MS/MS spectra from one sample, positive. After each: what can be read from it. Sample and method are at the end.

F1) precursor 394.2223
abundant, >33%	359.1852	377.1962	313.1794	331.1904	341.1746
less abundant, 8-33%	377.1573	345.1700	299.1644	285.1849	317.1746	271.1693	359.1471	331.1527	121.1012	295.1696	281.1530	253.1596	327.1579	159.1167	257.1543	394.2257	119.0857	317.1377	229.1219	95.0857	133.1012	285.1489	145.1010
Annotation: Likely formula C21H28O6 ([M+NH4]+, ion C21H32NO6+). Retention 8.2 min.
Peaks:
- 394.2257 C21H32NO6+ precursor
- 377.1962 C21H29O6+
- 359.1852 C21H27O5+
- 345.1700 C20H25O5+
- 341.1746 C21H25O4+
- 331.1904 C20H27O4+
- 317.1746 C19H25O4+
- 317.1377 C18H21O5+
- 313.1794 C20H25O3+
- 299.1644 C19H23O3+
- 295.1696 C20H23O2+
- 285.1849 C19H25O2+
- 285.1489 C18H21O3+
- 281.1530 C19H21O2+
- 271.1693 C18H23O2+
- 257.1543 C17H21O2+
- 253.1596 C18H21O+
- 229.1219 C15H17O2+
- 159.1167 C12H15+
- 145.1010 C11H13+
- 133.1012 C10H13+
- 121.1012 C9H13+
- 119.0857 C9H11+
- 95.0857 C7H11+

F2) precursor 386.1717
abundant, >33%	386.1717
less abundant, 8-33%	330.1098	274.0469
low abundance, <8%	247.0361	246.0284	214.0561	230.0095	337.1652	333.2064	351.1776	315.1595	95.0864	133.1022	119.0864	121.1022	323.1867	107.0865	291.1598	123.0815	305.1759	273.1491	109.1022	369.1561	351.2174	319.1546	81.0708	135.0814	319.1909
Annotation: Unassigned. Retention 8.2 min.

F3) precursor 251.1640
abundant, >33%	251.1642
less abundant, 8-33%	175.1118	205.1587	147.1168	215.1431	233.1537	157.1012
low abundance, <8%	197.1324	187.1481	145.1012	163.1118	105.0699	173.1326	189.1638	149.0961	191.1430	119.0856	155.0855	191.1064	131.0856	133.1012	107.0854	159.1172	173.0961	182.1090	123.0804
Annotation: Ion formula C15H23O3+; adduct and structure open. Retention 8.3 min.
Peaks:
- 251.1642 C15H23O3+ precursor
- 233.1537 C15H21O2+
- 215.1431 C15H19O+
- 205.1587 C14H21O+
- 197.1324 C15H17+
- 191.1430 C13H19O+
- 191.1064 C12H15O2+
- 189.1638 C14H21+
- 187.1481 C14H19+
- 175.1118 C12H15O+
- 173.1326 C13H17+
- 163.1118 C11H15O+
- 157.1012 C12H13+
- 155.0855 C12H11+
- 149.0961 C10H13O+
- 147.1168 C11H15+
- 145.1012 C11H13+
- 131.0856 C10H11+
- 119.0856 C9H11+
- 105.0699 C8H9+

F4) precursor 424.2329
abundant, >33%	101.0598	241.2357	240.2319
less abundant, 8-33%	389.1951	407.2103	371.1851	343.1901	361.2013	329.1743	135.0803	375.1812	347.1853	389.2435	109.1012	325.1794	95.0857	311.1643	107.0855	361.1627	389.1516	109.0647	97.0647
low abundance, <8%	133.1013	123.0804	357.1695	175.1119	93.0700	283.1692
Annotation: Ion formula C22H34NO7+; adduct and structure open. Likely class: Prenol lipids. Retention 8.2 min.
Peaks:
- 389.1951 C22H29O6+
- 375.1812 C21H27O6+
- 371.1851 C22H27O5+
- 361.2013 C21H29O5+
- 357.1695 C21H25O5+
- 347.1853 C20H27O5+
- 343.1901 C21H27O4+
- 329.1743 C20H25O4+
- 325.1794 C21H25O3+
- 311.1643 C20H23O3+
- 283.1692 C19H23O2+
- 240.2319 C15H30NO+
- 175.1119 C12H15O+
- 135.0803 C9H11O+
- 133.1013 C10H13+
- 123.0804 C8H11O+
- 109.1012 C8H13+
- 109.0647 C7H9O+
- 107.0855 C8H11+
- 101.0598 C5H9O2+
- 97.0647 C6H9O+
- 95.0857 C7H11+
- 93.0700 C7H9+

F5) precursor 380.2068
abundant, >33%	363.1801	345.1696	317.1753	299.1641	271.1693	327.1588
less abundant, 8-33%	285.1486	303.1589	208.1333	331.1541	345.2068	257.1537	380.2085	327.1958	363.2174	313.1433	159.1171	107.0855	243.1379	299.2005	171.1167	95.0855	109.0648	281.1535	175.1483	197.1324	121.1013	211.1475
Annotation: Ion formula C20H30NO6+; adduct and structure open. Retention 8.3 min.
Peaks:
- 380.2085 C20H30NO6+ precursor
- 363.1801 C20H27O6+
- 345.1696 C20H25O5+
- 331.1541 C19H23O5+
- 327.1588 C20H23O4+
- 317.1753 C19H25O4+
- 313.1433 C19H21O4+
- 303.1589 C18H23O4+
- 299.1641 C19H23O3+
- 285.1486 C18H21O3+
- 281.1535 C19H21O2+
- 271.1693 C18H23O2+
- 257.1537 C17H21O2+
- 243.1379 C16H19O2+
- 211.1475 C16H19+
- 208.1333 C12H18NO2+
- 197.1324 C15H17+
- 175.1483 C13H19+
- 171.1167 C13H15+
- 159.1171 C12H15+
- 121.1013 C9H13+
- 109.0648 C7H9O+
- 107.0855 C8H11+
- 95.0855 C7H11+

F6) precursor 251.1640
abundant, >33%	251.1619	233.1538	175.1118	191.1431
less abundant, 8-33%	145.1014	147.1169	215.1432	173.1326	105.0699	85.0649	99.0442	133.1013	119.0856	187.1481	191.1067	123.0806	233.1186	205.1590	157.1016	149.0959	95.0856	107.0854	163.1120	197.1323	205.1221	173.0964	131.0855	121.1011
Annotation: Unknown. Retention 8.2 min.

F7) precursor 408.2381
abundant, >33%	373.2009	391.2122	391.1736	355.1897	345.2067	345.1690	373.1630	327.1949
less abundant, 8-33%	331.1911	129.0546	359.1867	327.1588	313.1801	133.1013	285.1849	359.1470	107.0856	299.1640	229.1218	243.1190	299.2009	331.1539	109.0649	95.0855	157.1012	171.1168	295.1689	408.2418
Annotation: Likely formula C22H30O6 ([M+NH4]+, ion C22H34NO6+). Retention 8.3 min.
Peaks:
- 408.2418 C22H34NO6+ precursor
- 391.2122 C22H31O6+
- 373.2009 C22H29O5+
- 359.1867 C21H27O5+
- 355.1897 C22H27O4+
- 345.2067 C21H29O4+
- 345.1690 C20H25O5+
- 331.1911 C20H27O4+
- 331.1539 C19H23O5+
- 327.1949 C21H27O3+
- 327.1588 C20H23O4+
- 313.1801 C20H25O3+
- 299.2009 C20H27O2+
- 299.1640 C19H23O3+
- 295.1689 C20H23O2+
- 285.1849 C19H25O2+
- 229.1218 C15H17O2+
- 171.1168 C13H15+
- 157.1012 C12H13+
- 133.1013 C10H13+
- 129.0546 C6H9O3+
- 109.0649 C7H9O+
- 107.0856 C8H11+
- 95.0855 C7H11+

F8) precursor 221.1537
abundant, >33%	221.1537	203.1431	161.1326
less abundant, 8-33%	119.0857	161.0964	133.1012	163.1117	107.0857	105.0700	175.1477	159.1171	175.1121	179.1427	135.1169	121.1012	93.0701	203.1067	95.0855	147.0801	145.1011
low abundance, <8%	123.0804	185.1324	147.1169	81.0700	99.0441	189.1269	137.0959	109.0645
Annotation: Ion formula C14H21O2+; adduct and structure open. Retention 8.3 min.
Peaks:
- 221.1537 C14H21O2+ precursor
- 203.1431 C14H19O+
- 189.1269 C13H17O+
- 185.1324 C14H17+
- 179.1427 C12H19O+
- 175.1477 C13H19+
- 175.1121 C12H15O+
- 163.1117 C11H15O+
- 161.1326 C12H17+
- 161.0964 C11H13O+
- 159.1171 C12H15+
- 147.1169 C11H15+
- 147.0801 C10H11O+
- 145.1011 C11H13+
- 137.0959 C9H13O+
- 135.1169 C10H15+
- 133.1012 C10H13+
- 123.0804 C8H11O+
- 121.1012 C9H13+
- 119.0857 C9H11+
- 109.0645 C7H9O+
- 107.0857 C8H11+
- 105.0700 C8H9+
- 99.0441 C5H7O2+
- 95.0855 C7H11+
- 93.0701 C7H9+
- 81.0700 C6H9+

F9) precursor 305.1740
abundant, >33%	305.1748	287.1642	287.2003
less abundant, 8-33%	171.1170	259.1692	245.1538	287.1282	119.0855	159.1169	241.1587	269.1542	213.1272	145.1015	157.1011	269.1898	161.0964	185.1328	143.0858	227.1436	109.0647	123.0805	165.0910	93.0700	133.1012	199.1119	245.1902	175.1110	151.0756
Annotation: Ion formula C18H25O4+; adduct and structure open. Retention 8.2 min.
Peaks:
- 305.1748 C18H25O4+ precursor
- 287.1642 C18H23O3+
- 269.1542 C18H21O2+
- 259.1692 C17H23O2+
- 245.1538 C16H21O2+
- 241.1587 C17H21O+
- 227.1436 C16H19O+
- 213.1272 C15H17O+
- 199.1119 C14H15O+
- 185.1328 C14H17+
- 175.1110 C12H15O+
- 171.1170 C13H15+
- 165.0910 C10H13O2+
- 161.0964 C11H13O+
- 159.1169 C12H15+
- 157.1011 C12H13+
- 151.0756 C9H11O2+
- 145.1015 C11H13+
- 143.0858 C11H11+
- 133.1012 C10H13+
- 123.0805 C8H11O+
- 119.0855 C9H11+
- 109.0647 C7H9O+
- 93.0700 C7H9+

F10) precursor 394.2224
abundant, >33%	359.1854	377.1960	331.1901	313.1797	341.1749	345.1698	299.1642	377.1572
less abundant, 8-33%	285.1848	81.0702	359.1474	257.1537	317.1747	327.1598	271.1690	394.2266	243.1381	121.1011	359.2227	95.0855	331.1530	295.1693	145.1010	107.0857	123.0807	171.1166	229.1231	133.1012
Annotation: Likely formula C21H28O6 ([M+NH4]+, ion C21H32NO6+). Retention 8.3 min.
Peaks:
- 394.2266 C21H32NO6+ precursor
- 377.1960 C21H29O6+
- 359.1854 C21H27O5+
- 345.1698 C20H25O5+
- 341.1749 C21H25O4+
- 331.1901 C20H27O4+
- 327.1598 C20H23O4+
- 317.1747 C19H25O4+
- 313.1797 C20H25O3+
- 299.1642 C19H23O3+
- 295.1693 C20H23O2+
- 285.1848 C19H25O2+
- 271.1690 C18H23O2+
- 257.1537 C17H21O2+
- 243.1381 C16H19O2+
- 229.1231 C15H17O2+
- 171.1166 C13H15+
- 145.1010 C11H13+
- 133.1012 C10H13+
- 123.0807 C8H11O+
- 121.1011 C9H13+
- 107.0857 C8H11+
- 95.0855 C7H11+
- 81.0702 C6H9+

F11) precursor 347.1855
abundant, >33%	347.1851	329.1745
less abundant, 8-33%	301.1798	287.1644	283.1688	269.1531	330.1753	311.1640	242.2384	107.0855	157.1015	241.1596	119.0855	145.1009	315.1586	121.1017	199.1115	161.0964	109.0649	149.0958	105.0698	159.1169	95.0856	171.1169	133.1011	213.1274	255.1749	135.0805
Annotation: Ion formula C20H27O5+; adduct and structure open. Retention 8.2 min.
Peaks:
- 347.1851 C20H27O5+ precursor
- 329.1745 C20H25O4+
- 315.1586 C19H23O4+
- 311.1640 C20H23O3+
- 301.1798 C19H25O3+
- 287.1644 C18H23O3+
- 283.1688 C19H23O2+
- 269.1531 C18H21O2+
- 255.1749 C18H23O+
- 241.1596 C17H21O+
- 213.1274 C15H17O+
- 199.1115 C14H15O+
- 171.1169 C13H15+
- 161.0964 C11H13O+
- 159.1169 C12H15+
- 157.1015 C12H13+
- 149.0958 C10H13O+
- 145.1009 C11H13+
- 135.0805 C9H11O+
- 133.1011 C10H13+
- 121.1017 C9H13+
- 119.0855 C9H11+
- 109.0649 C7H9O+
- 107.0855 C8H11+
- 105.0698 C8H9+
- 95.0856 C7H11+

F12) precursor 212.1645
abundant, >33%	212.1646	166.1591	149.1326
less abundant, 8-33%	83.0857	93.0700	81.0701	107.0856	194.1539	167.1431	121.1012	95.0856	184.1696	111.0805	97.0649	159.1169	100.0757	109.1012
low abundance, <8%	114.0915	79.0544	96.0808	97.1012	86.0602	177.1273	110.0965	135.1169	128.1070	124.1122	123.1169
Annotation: Ion formula C12H22NO2+; adduct and structure open. Retention 8.1 min.
Peaks:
- 212.1646 C12H22NO2+ precursor
- 194.1539 C12H20NO+
- 184.1696 C11H22NO+
- 177.1273 C12H17O+
- 167.1431 C11H19O+
- 166.1591 C11H20N+
- 159.1169 C12H15+
- 149.1326 C11H17+
- 135.1169 C10H15+
- 128.1070 C7H14NO+
- 124.1122 C8H14N+
- 123.1169 C9H15+
- 121.1012 C9H13+
- 114.0915 C6H12NO+
- 111.0805 C7H11O+
- 110.0965 C7H12N+
- 109.1012 C8H13+
- 107.0856 C8H11+
- 100.0757 C5H10NO+
- 97.1012 C7H13+
- 97.0649 C6H9O+
- 96.0808 C6H10N+
- 95.0856 C7H11+
- 93.0700 C7H9+
- 86.0602 C4H8NO+
- 83.0857 C6H11+
- 81.0701 C6H9+
- 79.0544 C6H7+

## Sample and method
Source given for the study: Ocean Environmental Samples
Acquired on: Q Exactive
Sample: method: Q Exactive
Project: 220420 EcoHABMBARI0421 EnvMetabOrbi
Repository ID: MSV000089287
